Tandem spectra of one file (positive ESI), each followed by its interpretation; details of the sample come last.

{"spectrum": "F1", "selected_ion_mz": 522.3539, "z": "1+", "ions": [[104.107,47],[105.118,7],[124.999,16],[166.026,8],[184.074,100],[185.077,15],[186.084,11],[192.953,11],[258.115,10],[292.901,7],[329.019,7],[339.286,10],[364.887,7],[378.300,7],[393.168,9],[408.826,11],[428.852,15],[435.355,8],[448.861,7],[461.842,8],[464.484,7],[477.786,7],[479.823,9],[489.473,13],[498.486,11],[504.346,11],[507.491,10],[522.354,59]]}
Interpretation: lysophosphatidylcholine; LPC 18:1; C26H52NO7P; [M+H]+. The chain is known only by its carbons and double bonds. Retention 7.0 min.
Annotated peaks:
  104.107: C5H14NO+
  124.999: C2H6O4P+
  166.026: C4H9NO4P+
  378.300: C23H40NO3+
  504.346: C26H51NO6P+ (loss of H2O)
  522.354: C26H53NO7P+ precursor

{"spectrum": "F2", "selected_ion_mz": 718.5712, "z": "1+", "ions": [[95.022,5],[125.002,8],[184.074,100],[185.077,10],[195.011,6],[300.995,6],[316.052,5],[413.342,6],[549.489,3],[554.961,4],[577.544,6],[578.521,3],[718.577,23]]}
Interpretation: Composition C40H81NO7P+; not identified further. Confidence 1.00. Retention 10.7 min.

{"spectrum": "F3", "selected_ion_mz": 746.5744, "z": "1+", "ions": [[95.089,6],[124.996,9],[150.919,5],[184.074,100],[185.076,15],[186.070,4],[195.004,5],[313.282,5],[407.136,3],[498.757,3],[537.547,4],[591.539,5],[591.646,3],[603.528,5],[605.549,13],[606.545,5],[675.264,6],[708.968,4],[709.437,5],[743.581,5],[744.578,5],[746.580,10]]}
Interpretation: Composition C41H81NO8P+; not identified further. Class: Glycerophospholipids. Confidence 1.00. Retention 10.4 min.
Annotated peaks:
  184.074: C5H15NO4P+
  195.004: C5H8O6P+
  591.539: C38H71O4+
  605.549: C39H73O4+

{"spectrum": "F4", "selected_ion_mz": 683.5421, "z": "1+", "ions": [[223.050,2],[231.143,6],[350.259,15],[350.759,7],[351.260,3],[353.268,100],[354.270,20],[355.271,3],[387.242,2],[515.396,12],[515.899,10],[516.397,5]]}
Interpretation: Composition C38H76NaO8+; not identified further. Confidence 0.99. Retention 9.1 min.

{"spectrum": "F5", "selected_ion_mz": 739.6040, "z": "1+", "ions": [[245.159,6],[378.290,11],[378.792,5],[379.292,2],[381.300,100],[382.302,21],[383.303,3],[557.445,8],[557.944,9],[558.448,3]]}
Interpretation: Composition C42H84NaO8+; not identified further. Confidence 0.97. Retention 10.1 min.

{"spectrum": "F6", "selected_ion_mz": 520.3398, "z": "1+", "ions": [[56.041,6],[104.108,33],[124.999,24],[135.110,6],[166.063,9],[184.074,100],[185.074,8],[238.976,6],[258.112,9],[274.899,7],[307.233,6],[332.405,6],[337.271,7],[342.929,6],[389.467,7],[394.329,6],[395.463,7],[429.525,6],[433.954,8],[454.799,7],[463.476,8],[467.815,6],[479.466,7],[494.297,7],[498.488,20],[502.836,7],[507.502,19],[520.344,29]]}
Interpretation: [M+H]+ of LPC 18:2, C26H50NO7P (rule-based lipid annotation). Double-bond position and branching are not determined. Retention 6.1 min.
Annotated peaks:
  104.108: C5H14NO+
  124.999: C2H6O4P+
  166.063: C5H13NO3P+
  337.271: C21H37O3+
  394.329: C24H44NO3+
  520.344: C26H51NO7P+ precursor

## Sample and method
Instrument: maXis
Study design: Subgingival and supragingival biofilms from adults with chronic periodontitis were sampled before and after a sodium hypochlorite or water rinse. Metabolite profiles were measured by LC-MS/MS and related to pocket depth and treatment over three visits.
Sample: method: C18 reversed-phase UPLC, maXis Q-TOF, positive ESI; time: day 14 (visit 2); clinical group: chronic periodontitis
Dataset: Periodontitis
Tags: periodontitis
